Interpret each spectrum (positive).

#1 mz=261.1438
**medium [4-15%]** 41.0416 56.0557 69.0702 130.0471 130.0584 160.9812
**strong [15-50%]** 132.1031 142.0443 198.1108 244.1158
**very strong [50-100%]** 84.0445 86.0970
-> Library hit: gamma-Glutamylleucine; C11H20N2O5; [M+H]+; CC(C)CC(N=C(O)CCC(N)C(=O)O)C(=O)O. A positional isomer or stereoisomer could give the same spectrum. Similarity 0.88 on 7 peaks. RT = 131 s.
Annotated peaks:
  132.1031 C6H14NO2+ loss of C5H7NO3
  86.0970 C5H12N+ loss of C6H9NO5
  84.0445 C4H6NO+ loss of C7H15NO4

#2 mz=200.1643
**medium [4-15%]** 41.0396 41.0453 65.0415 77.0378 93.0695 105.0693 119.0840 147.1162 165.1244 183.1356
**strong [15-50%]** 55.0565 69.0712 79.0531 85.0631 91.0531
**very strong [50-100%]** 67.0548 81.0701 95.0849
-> The ion is C11H22NO2+. RT = 240 s.
Annotated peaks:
  147.1162 C11H15+ loss of 2 H2O + NH3
  105.0693 C8H9+ loss of C3H13NO2
  95.0849 C7H11+ loss of C4H11NO2
  93.0695 C7H9+ loss of C4H13NO2
  81.0701 C6H9+ loss of C5H13NO2
  77.0378 C6H5+ loss of C5H17NO2
  67.0548 C5H7+ loss of C6H15NO2
  41.0396 C3H5+ loss of C8H17NO2

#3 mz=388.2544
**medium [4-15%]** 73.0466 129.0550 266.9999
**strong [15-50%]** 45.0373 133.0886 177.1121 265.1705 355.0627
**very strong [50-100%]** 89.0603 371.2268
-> The ion is C16H38NO9+. RT = 140 s.
Annotated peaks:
  371.2268 C16H35O9+ loss of NH3
  177.1121 C8H17O4+
  129.0550 C6H9O3+
  89.0603 C4H9O2+

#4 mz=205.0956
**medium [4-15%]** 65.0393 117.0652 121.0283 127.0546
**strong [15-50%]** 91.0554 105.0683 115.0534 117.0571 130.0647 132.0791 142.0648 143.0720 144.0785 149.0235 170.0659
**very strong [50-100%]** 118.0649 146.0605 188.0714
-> [M+H]+ of C11H12N2O2. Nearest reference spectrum Tryptophan, NC(Cc1c[nH]c2ccccc12)C(=O)O; the fit is partial, so an isomer is as likely. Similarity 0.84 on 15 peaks. RT = 131 s.
Annotated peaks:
  188.0714 C11H10NO2+ loss of NH3
  146.0605 C9H8NO+ loss of C2H5NO
  142.0648 C10H8N+ loss of CH5NO2
  130.0647 C9H8N+ loss of C2H5NO2
  127.0546 C10H7+ loss of CH6N2O2
  118.0649 C8H8N+ loss of C3H5NO2
  117.0652 C4H9N2O2+ loss of C7H4
  117.0571 C8H7N+•
  115.0534 C9H7+ loss of C2H6N2O2
  91.0554 C7H7+ loss of C4H6N2O2

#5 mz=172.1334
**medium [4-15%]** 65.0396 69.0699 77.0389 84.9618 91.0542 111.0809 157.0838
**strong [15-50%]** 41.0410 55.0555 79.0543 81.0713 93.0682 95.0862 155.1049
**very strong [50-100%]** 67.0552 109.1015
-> The ion is C9H18NO2+. RT = 162 s.
Annotated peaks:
  111.0809 C7H11O+ loss of C2H7NO
  109.1015 C8H13+ loss of CH5NO2
  95.0862 C7H11+ loss of C2H7NO2
  91.0542 C7H7+ loss of C2H11NO2
  79.0543 C6H7+ loss of C3H11NO2
  77.0389 C6H5+ loss of C3H13NO2
  69.0699 C5H9+ loss of C4H9NO2
  67.0552 C5H7+ loss of C4H11NO2
  65.0396 C5H5+ loss of C4H13NO2

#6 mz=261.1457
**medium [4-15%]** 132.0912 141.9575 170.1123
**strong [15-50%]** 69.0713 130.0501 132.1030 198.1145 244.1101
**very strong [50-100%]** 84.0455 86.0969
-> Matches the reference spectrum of gamma-Glutamylleucine. Formula C11H20N2O5, ion [M+H]+, structure CC(C)CC(N=C(O)CCC(N)C(=O)O)C(=O)O. A positional isomer or stereoisomer could give the same spectrum. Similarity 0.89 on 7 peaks. RT = 127 s.
Annotated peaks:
  132.1030 C6H14NO2+ loss of C5H7NO3
  130.0501 C5H8NO3+ loss of C6H13NO2
  86.0969 C5H12N+ loss of C6H9NO5
  84.0455 C4H6NO+ loss of C7H15NO4

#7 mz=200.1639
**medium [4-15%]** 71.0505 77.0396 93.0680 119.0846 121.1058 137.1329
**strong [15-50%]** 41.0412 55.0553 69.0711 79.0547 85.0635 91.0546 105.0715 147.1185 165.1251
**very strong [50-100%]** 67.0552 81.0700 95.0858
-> The ion is C11H22NO2+. RT = 241 s.
Annotated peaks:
  137.1329 C10H17+ loss of CH5NO2
  119.0846 C9H11+ loss of C2H11NO2
  95.0858 C7H11+ loss of C4H11NO2
  91.0546 C7H7+ loss of C4H15NO2
  81.0700 C6H9+ loss of C5H13NO2
  79.0547 C6H7+ loss of C5H15NO2
  77.0396 C6H5+ loss of C5H17NO2
  67.0552 C5H7+ loss of C6H15NO2
  55.0553 C4H7+ loss of C7H15NO2

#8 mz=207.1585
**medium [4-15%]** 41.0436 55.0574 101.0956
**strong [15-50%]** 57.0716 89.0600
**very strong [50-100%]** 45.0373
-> C10H22O4, seen as [M+H]+. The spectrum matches Triethylene glycol monobutyl ether, CCCCOCCOCCOCCO (MSI level 2). RT = 214 s.
Annotated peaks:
  101.0956 C6H13O+ loss of C4H10O3
  89.0600 C4H9O2+ loss of C6H14O2

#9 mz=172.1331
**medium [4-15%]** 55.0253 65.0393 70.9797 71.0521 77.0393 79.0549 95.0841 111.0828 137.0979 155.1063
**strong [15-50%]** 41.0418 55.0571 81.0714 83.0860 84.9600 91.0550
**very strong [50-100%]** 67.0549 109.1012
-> The ion is C9H18NO2+. RT = 159 s.
Annotated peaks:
  155.1063 C9H15O2+ loss of NH3
  109.1012 C8H13+ loss of CH5NO2
  91.0550 C7H7+ loss of C2H11NO2
  83.0860 C6H11+ loss of C3H7NO2
  79.0549 C6H7+ loss of C3H11NO2
  77.0393 C6H5+ loss of C3H13NO2
  67.0549 C5H7+ loss of C4H11NO2
  65.0393 C5H5+ loss of C4H13NO2

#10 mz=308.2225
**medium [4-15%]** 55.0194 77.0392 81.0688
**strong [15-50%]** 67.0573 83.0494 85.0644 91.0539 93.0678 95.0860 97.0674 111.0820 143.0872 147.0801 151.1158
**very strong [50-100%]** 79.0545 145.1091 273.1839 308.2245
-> The ion is C18H30NO3+. RT = 231 s.
Annotated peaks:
  308.2245 C18H30NO3+ (precursor)
  273.1839 C18H25O2+ loss of H2O + NH3
  147.0801 C10H11O+ loss of C8H19NO2
  95.0860 C7H11+
  91.0539 C7H7+
  85.0644 C5H9O+
  83.0494 C5H7O+
  79.0545 C6H7+
  77.0392 C6H5+

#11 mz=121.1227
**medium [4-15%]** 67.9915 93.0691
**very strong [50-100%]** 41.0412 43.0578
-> No confident match or formula. RT = 138 s

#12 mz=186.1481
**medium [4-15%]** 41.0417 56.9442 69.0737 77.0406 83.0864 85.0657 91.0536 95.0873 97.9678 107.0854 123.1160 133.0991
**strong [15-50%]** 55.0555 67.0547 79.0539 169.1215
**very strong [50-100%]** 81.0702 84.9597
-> The ion is C10H20NO2+. RT = 208 s.
Annotated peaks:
  169.1215 C10H17O2+ loss of NH3
  123.1160 C9H15+ loss of CH5NO2
  107.0854 C8H11+ loss of C2H9NO2
  91.0536 C7H7+ loss of C3H13NO2
  85.0657 C5H9O+ loss of C5H11NO
  83.0864 C6H11+ loss of C4H9NO2
  81.0702 C6H9+ loss of C4H11NO2
  79.0539 C6H7+ loss of C4H13NO2
  67.0547 C5H7+ loss of C5H13NO2

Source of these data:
Source given for the study: unidentified soil organisms
MS platform: TripleTOF 5600
Sample: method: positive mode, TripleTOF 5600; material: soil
Data set: Nitrogen deposition soil samples
Accession: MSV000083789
